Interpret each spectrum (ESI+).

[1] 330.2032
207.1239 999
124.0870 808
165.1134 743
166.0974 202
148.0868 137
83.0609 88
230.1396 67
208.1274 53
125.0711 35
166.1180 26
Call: Ion formula C16H24N7O+; adduct and structure open. Another ion of the same compound would help confirm this. Retention 352 s.
Fragment ions: m/z 230.1396 C12H16N5+ (loss of C4H8N2O) | m/z 207.1239 C10H15N4O+ (loss of C6H9N3) | m/z 166.0974 C8H12N3O+ (loss of C8H12N4) | m/z 165.1134 C8H13N4+ (loss of C8H11N3O) | m/z 148.0868 C8H10N3+ (loss of C8H14N4O) | m/z 124.0870 C6H10N3+ | m/z 83.0609 C4H7N2+

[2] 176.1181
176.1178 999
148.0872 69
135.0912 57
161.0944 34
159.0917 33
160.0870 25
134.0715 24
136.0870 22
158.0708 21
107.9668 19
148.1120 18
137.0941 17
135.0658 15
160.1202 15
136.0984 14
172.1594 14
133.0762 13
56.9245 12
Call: Ion formula C10H14N3+; adduct and structure open. Retention 352 s.
Fragment ions: m/z 176.1178 C10H14N3+ (precursor) | m/z 161.0944 C9H11N3+• | m/z 160.0870 C9H10N3+ (loss of CH4) | m/z 159.0917 C10H11N2+ (loss of NH3) | m/z 148.0872 C8H10N3+ (loss of C2H4) | m/z 136.0870 C7H10N3+ (loss of C3H4) | m/z 135.0912 C8H11N2+ (loss of C2H3N) | m/z 134.0715 C7H8N3+ (loss of C3H6) | m/z 133.0762 C8H9N2+ (loss of C2H5N)

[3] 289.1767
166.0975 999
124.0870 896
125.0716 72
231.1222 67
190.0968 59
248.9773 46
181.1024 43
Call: Ion C14H21N6O+, likely [M+H]+ of C14H20N6O; structure open. Retention 353 s.
Fragment ions: m/z 166.0975 C8H12N3O+ (loss of C6H9N3) | m/z 125.0716 C6H9N2O+ (loss of C8H12N4) | m/z 124.0870 C6H10N3+ (loss of C8H11N3O)

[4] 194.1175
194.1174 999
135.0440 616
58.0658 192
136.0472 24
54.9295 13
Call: Ion C11H16NO2+, likely [M+H]+ of C11H15NO2; structure open. Retention 499 s.
Fragment ions: m/z 194.1174 C11H16NO2+ (precursor) | m/z 135.0440 C8H7O2+ (loss of C3H9N) | m/z 58.0658 C3H8N+ (loss of C8H8O2)
Chance of each structure for C11H15NO2 [M+H]+: 1,3-Benzodioxolylbutanamine, CCC(N)Cc1ccc2c(c1)OCO2 (0.28) | 3-[[ethyl(methyl)amino]methyl]benzoic acid, CCN(C)Cc1cccc(C(=O)O)c1 (0.03) | none of these (0.69)

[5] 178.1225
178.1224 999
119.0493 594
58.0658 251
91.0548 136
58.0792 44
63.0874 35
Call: Ion formula C11H16NO+; adduct and structure open. Class: Benzene and substituted derivatives. Retention 585 s.
Fragment ions: m/z 178.1224 C11H16NO+ (precursor) | m/z 119.0493 C8H7O+ (loss of C3H9N) | m/z 91.0548 C7H7+ (loss of C4H9NO) | m/z 58.0658 C3H8N+ (loss of C8H8O)
Chance of each structure for C11H16NO [M]+: (3-formylphenyl)methyl-trimethylazanium, C[N+](C)(C)Cc1cccc(C=O)c1 (0.19) | (2-formylphenyl)methyl-trimethylazanium, C[N+](C)(C)Cc1ccccc1C=O (0.19) | trimethyl(phenacyl)azanium, C[N+](C)(C)CC(=O)c1ccccc1 (0.16) | (4-formylphenyl)methyl-trimethylazanium, C[N+](C)(C)Cc1ccc(C=O)cc1 (0.04) | none of these (0.42)

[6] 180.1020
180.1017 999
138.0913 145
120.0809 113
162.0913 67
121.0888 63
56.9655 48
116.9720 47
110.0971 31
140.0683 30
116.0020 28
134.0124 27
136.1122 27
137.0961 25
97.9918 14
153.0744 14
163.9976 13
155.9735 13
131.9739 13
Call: Ion formula C10H14NO2+; adduct and structure open. Retention 606 s.
Fragment ions: m/z 180.1017 C10H14NO2+ (precursor) | m/z 162.0913 C10H12NO+ (loss of H2O) | m/z 138.0913 C8H12NO+ (loss of C2H2O) | m/z 137.0961 C9H13O+ (loss of HNCO) | m/z 136.1122 C9H14N+ (loss of CO2) | m/z 121.0888 C8H11N+• | m/z 120.0809 C8H10N+ (loss of C2H4O2) | m/z 110.0971 C7H12N+ (loss of C3H2O2)

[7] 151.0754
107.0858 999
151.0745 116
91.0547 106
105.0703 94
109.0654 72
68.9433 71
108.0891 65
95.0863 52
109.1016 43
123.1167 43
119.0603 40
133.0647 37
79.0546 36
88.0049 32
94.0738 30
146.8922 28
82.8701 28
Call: Ion C9H11O2+, likely [M+H]+ of C9H10O2; structure open. Class: Benzene and substituted derivatives. Retention 615 s.
Fragment ions: m/z 151.0745 C9H11O2+ (precursor) | m/z 109.0654 C7H9O+ (loss of C2H2O) | m/z 107.0858 C8H11+ (loss of CO2) | m/z 105.0703 C8H9+ (loss of CH2O2) | m/z 95.0863 C7H11+ (loss of C2O2) | m/z 91.0547 C7H7+ (loss of C2H4O2)
Chance of each structure for C9H10O2 [M+H]+: 3,4-Dimethylbenzoic acid, Cc1ccc(C(=O)O)cc1C (0.12) | Hydrocinnamic acid, O=C(O)CCc1ccccc1 (0.09) | 3,5-dimethylbenzoic acid, Cc1cc(C)cc(C(=O)O)c1 (0.08) | 2,3-dimethylbenzoic acid, Cc1cccc(C(=O)O)c1C (0.07) | 2,4-dimethylbenzoic acid, Cc1ccc(C(=O)O)c(C)c1 (0.05) | none of these (0.59)

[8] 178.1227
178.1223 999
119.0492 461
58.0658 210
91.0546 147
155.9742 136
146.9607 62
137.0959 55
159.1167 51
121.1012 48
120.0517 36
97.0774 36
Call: Ion formula C11H16NO+; adduct and structure open. Retention 615 s.
Fragment ions: m/z 178.1223 C11H16NO+ (precursor) | m/z 137.0959 C9H13O+ (loss of C2H3N) | m/z 121.1012 C9H13+ (loss of C2H3NO) | m/z 119.0492 C8H7O+ (loss of C3H9N) | m/z 91.0546 C7H7+ (loss of C4H9NO) | m/z 58.0658 C3H8N+ (loss of C8H8O)
Chance of each structure for C11H16NO [M]+: (3-formylphenyl)methyl-trimethylazanium, C[N+](C)(C)Cc1cccc(C=O)c1 (0.18) | (2-formylphenyl)methyl-trimethylazanium, C[N+](C)(C)Cc1ccccc1C=O (0.18) | trimethyl(phenacyl)azanium, C[N+](C)(C)CC(=O)c1ccccc1 (0.16) | (4-formylphenyl)methyl-trimethylazanium, C[N+](C)(C)Cc1ccc(C=O)cc1 (0.04) | none of these (0.44)

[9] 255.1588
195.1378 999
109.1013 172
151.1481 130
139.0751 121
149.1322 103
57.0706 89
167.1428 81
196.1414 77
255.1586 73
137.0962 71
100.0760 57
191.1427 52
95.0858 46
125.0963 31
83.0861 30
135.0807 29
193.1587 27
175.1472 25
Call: Ion C14H23O4+, likely [M+H]+ of C14H22O4; structure open. Retention 619 s.
Fragment ions: m/z 255.1586 C14H23O4+ (precursor) | m/z 195.1378 C12H19O2+ (loss of C2H4O2) | m/z 191.1427 C13H19O+ (loss of CH2O2 + H2O) | m/z 167.1428 C11H19O+ (loss of C3H4O3) | m/z 151.1481 C11H19+ (loss of C3H4O4) | m/z 149.1322 C11H17+ (loss of C3H6O4) | m/z 139.0751 C8H11O2+ (loss of C6H12O2) | m/z 137.0962 C9H13O+ (loss of C5H10O3) | m/z 109.1013 C8H13+ (loss of C6H10O4) | m/z 95.0858 C7H11+ (loss of C7H12O4) | m/z 57.0706 C4H9+ (loss of C10H14O4)

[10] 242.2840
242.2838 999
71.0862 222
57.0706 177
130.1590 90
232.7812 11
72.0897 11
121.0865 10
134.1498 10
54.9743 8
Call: Ion formula C16H36N+; adduct and structure open. Class: Organonitrogen compounds. Retention 622 s.
Fragment ions: m/z 242.2838 C16H36N+ (precursor) | m/z 130.1590 C8H20N+ (loss of C8H16) | m/z 71.0862 C5H11+ (loss of C11H25N) | m/z 57.0706 C4H9+ (loss of C12H27N)

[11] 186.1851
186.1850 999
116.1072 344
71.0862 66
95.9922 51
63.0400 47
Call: Ion C11H24NO+, likely [M+H]+ of C11H23NO; structure open. Retention 627 s.
Fragment ions: m/z 186.1850 C11H24NO+ (precursor) | m/z 116.1072 C6H14NO+ (loss of C5H10) | m/z 71.0862 C5H11+ (loss of C6H13NO)

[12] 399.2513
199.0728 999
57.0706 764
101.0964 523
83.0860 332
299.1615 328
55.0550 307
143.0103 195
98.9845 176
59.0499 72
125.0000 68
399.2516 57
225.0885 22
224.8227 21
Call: [M+H]+ of C18H39O7P: Tri(butoxyethyl)phosphate, CCCCOCCOP(=O)(OCCOCCCC)OCCOCCCC, or an isomer much like it. Class: Organic phosphoric acids and derivatives. Retention 634 s.
Fragment ions: m/z 399.2516 C18H40O7P+ (precursor) | m/z 299.1615 C12H28O6P+ (loss of C6H12O) | m/z 199.0728 C6H16O5P+ | m/z 143.0103 C2H8O5P+ | m/z 125.0000 C2H6O4P+ | m/z 101.0964 C6H13O+ | m/z 98.9845 H4O4P+ | m/z 83.0860 C6H11+ | m/z 59.0499 C3H7O+ | m/z 57.0706 C4H9+ | m/z 55.0550 C4H7+
Chance of each structure for C18H39O7P [M+H]+: Tri(butoxyethyl)phosphate, CCCCOCCOP(=O)(OCCOCCCC)OCCOCCCC (0.48) | none of these (0.52)

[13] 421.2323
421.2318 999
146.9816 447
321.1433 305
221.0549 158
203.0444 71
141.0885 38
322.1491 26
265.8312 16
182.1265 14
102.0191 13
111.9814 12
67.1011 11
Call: Ion C18H39NaO7P+, likely [M+Na]+ of C18H39O7P; structure open. Class: Organic phosphoric acids and derivatives. Retention 634 s.
Fragment ions: m/z 421.2318 C18H39NaO7P+ (precursor) | m/z 321.1433 C12H27NaO6P+ (loss of C6H12O) | m/z 221.0549 C6H15NaO5P+ | m/z 203.0444 C6H13NaO4P+ | m/z 146.9816 C2H5NaO4P+ | m/z 141.0885 C6H14NaO2+

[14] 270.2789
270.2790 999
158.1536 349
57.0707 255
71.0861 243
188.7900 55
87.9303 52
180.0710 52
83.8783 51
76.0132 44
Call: Ion C17H36NO+, likely [M+H]+ of C17H35NO; structure open. Retention 646 s.
Fragment ions: m/z 270.2790 C17H36NO+ (precursor) | m/z 158.1536 C9H20NO+ (loss of C8H16) | m/z 71.0861 C5H11+ (loss of C12H25NO) | m/z 57.0707 C4H9+
Chance of each structure for C17H35NO [M+H]+: N,N-bis(2-ethylhexyl)formamide, CCCCC(CC)CN(C=O)CC(CC)CCCC (0.16) | N,N-dioctylformamide, CCCCCCCCN(C=O)CCCCCCCC (0.06) | N-octylnonanamide, CCCCCCCCNC(=O)CCCCCCCC (0.04) | none of these (0.74)

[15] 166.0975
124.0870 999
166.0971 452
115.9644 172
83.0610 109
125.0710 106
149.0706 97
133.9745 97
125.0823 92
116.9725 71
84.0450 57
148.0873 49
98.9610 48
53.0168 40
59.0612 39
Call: Ion C8H12N3O+, likely [M+H]+ of C8H11N3O; structure open. Retention 823 s.
Fragment ions: m/z 166.0971 C8H12N3O+ (precursor) | m/z 149.0706 C8H9N2O+ (loss of NH3) | m/z 148.0873 C8H10N3+ (loss of H2O) | m/z 125.0710 C6H9N2O+ (loss of C2H3N) | m/z 124.0870 C6H10N3+ (loss of C2H2O) | m/z 84.0450 C4H6NO+ (loss of C4H6N2) | m/z 83.0610 C4H7N2+ (loss of C4H5NO)

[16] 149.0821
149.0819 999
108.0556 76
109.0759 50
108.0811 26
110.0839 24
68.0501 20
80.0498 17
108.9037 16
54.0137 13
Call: Ion formula C7H9N4+; adduct and structure open. Retention 824 s.
Fragment ions: m/z 149.0819 C7H9N4+ (precursor) | m/z 109.0759 C6H9N2+ (loss of CN2) | m/z 108.0556 C5H6N3+ (loss of C2H3N) | m/z 80.0498 C5H6N+ (loss of C2H3N3) | m/z 68.0501 C4H6N+ (loss of C3H3N3)

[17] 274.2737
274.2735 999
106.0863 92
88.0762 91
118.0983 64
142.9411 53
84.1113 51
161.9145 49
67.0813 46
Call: Ion formula C16H36NO2+; adduct and structure open. Retention 827 s.
Fragment ions: m/z 274.2735 C16H36NO2+ (precursor) | m/z 106.0863 C4H12NO2+ (loss of C12H24) | m/z 88.0762 C4H10NO+ (loss of C12H26O)
Chance of each structure for C16H32O2 [M+NH4]+: Palmitic acid, CCCCCCCCCCCCCCCC(=O)O (0.30) | none of these (0.70)

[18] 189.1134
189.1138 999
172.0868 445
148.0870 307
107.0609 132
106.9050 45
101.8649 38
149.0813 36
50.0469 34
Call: Ion formula C10H13N4+; adduct and structure open. Retention 827 s.
Fragment ions: m/z 189.1138 C10H13N4+ (precursor) | m/z 172.0868 C10H10N3+ (loss of NH3) | m/z 148.0870 C8H10N3+ (loss of C2H3N) | m/z 107.0609 C6H7N2+ (loss of C4H6N2)

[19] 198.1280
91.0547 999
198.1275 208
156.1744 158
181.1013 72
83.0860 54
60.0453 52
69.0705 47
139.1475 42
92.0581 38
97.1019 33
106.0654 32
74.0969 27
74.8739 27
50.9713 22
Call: Ion formula C14H16N+; adduct and structure open. Class: Benzene and substituted derivatives. Retention 828 s.
Fragment ions: m/z 198.1275 C14H16N+ (precursor) | m/z 181.1013 C14H13+ (loss of NH3) | m/z 91.0547 C7H7+ (loss of C7H9N) | m/z 83.0860 C6H11+ (loss of C8H5N) | m/z 69.0705 C5H9+ (loss of C9H7N)

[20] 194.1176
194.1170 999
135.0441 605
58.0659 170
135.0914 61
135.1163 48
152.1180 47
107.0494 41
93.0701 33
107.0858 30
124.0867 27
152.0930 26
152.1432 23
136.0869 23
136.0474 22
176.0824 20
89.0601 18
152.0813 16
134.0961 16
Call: Ion formula C11H16NO2+; adduct and structure open. Retention 828 s.
Fragment ions: m/z 194.1170 C11H16NO2+ (precursor) | m/z 135.1163 C10H15+ (loss of CHNO2) | m/z 135.0441 C8H7O2+ (loss of C3H9N) | m/z 107.0858 C8H11+ (loss of C3H5NO2) | m/z 107.0494 C7H7O+ (loss of C4H9NO) | m/z 93.0701 C7H9+ (loss of C4H7NO2) | m/z 58.0659 C3H8N+ (loss of C8H8O2)
Chance of each structure for C11H16NO2 [M]+: (4-carboxyphenyl)methyl-trimethylazanium, C[N+](C)(C)Cc1ccc(C(=O)O)cc1 (0.24) | none of these (0.76)

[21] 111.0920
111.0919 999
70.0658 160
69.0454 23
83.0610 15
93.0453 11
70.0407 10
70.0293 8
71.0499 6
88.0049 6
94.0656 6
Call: Ion formula C6H11N2+; adduct and structure open. Retention 829 s.
Fragment ions: m/z 111.0919 C6H11N2+ (precursor) | m/z 83.0610 C4H7N2+ (loss of C2H4) | m/z 70.0658 C4H8N+ (loss of C2H3N) | m/z 69.0454 C3H5N2+ (loss of C3H6)

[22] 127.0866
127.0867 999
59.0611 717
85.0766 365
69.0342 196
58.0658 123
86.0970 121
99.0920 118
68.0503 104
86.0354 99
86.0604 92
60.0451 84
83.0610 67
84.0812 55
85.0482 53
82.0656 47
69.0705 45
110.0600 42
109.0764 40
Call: Ion formula C6H11N2O+; adduct and structure open. Retention 829 s.
Fragment ions: m/z 127.0867 C6H11N2O+ (precursor) | m/z 110.0600 C6H8NO+ (loss of NH3) | m/z 109.0764 C6H9N2+ (loss of H2O) | m/z 99.0920 C5H11N2+ (loss of CO) | m/z 86.0604 C4H8NO+ (loss of C2H3N) | m/z 85.0766 C4H9N2+ (loss of C2H2O) | m/z 84.0812 C5H10N+ (loss of HNCO) | m/z 83.0610 C4H7N2+ (loss of C2H4O) | m/z 82.0656 C5H8N+ (loss of CH3NO) | m/z 69.0705 C5H9+ (loss of CH2N2O) | m/z 69.0342 C4H5O+ (loss of C2H6N2) | m/z 68.0503 C4H6N+ (loss of C2H5NO) | m/z 60.0451 C2H6NO+ (loss of C4H5N) | m/z 59.0611 C2H7N2+ (loss of C4H4O) | m/z 58.0658 C3H8N+ (loss of C3H3NO)

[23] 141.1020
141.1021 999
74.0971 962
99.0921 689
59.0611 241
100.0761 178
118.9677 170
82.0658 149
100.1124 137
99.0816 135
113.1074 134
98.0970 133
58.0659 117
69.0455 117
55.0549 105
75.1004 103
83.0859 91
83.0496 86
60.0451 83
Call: Ion formula C7H13N2O+; adduct and structure open. Retention 830 s.
Fragment ions: m/z 141.1021 C7H13N2O+ (precursor) | m/z 113.1074 C6H13N2+ (loss of CO) | m/z 100.0761 C5H10NO+ (loss of C2H3N) | m/z 99.0921 C5H11N2+ (loss of C2H2O) | m/z 98.0970 C6H12N+ (loss of HNCO) | m/z 83.0859 C6H11+ (loss of CH2N2O) | m/z 83.0496 C5H7O+ (loss of C2H6N2) | m/z 82.0658 C5H8N+ (loss of C2H5NO) | m/z 74.0971 C4H12N+ (loss of C3HNO) | m/z 69.0455 C3H5N2+ (loss of C4H8O) | m/z 60.0451 C2H6NO+ (loss of C5H7N) | m/z 59.0611 C2H7N2+ (loss of C5H6O) | m/z 58.0659 C3H8N+ (loss of C4H5NO) | m/z 55.0549 C4H7+ (loss of C3H6N2O)

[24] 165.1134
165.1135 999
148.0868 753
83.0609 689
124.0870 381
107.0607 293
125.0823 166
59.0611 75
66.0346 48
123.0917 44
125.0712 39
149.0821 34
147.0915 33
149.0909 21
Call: Ion formula C8H13N4+; adduct and structure open. Retention 832 s.
Fragment ions: m/z 165.1135 C8H13N4+ (precursor) | m/z 149.0821 C7H9N4+ (loss of CH4) | m/z 148.0868 C8H10N3+ (loss of NH3) | m/z 125.0823 C5H9N4+ (loss of C3H4) | m/z 124.0870 C6H10N3+ (loss of C2H3N) | m/z 123.0917 C7H11N2+ (loss of CH2N2) | m/z 107.0607 C6H7N2+ (loss of C2H6N2) | m/z 83.0609 C4H7N2+ (loss of C4H6N2) | m/z 66.0346 C4H4N+ (loss of C4H9N3) | m/z 59.0611 C2H7N2+ (loss of C6H6N2)

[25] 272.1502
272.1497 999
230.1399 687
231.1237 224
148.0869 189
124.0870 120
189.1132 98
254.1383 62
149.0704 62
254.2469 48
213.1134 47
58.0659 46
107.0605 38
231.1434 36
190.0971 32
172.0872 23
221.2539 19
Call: Ion formula C14H18N5O+; adduct and structure open. Another ion of the same compound would help confirm this. Retention 832 s.
Fragment ions: m/z 272.1497 C14H18N5O+ (precursor) | m/z 231.1237 C12H15N4O+ (loss of C2H3N) | m/z 230.1399 C12H16N5+ (loss of C2H2O) | m/z 213.1134 C12H13N4+ (loss of C2H5NO) | m/z 190.0971 C10H12N3O+ (loss of C4H6N2) | m/z 189.1132 C10H13N4+ (loss of C4H5NO) | m/z 149.0704 C8H9N2O+ (loss of C6H9N3) | m/z 148.0869 C8H10N3+ (loss of C6H8N2O) | m/z 124.0870 C6H10N3+ (loss of C8H8N2O) | m/z 107.0605 C6H7N2+ (loss of C8H11N3O) | m/z 58.0659 C3H8N+

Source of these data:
Source given for the study: Rattus norvegicus
MS platform: Q Exactive
Method: wash method
Study: ONR Primary - Stool and Plasma
Tags: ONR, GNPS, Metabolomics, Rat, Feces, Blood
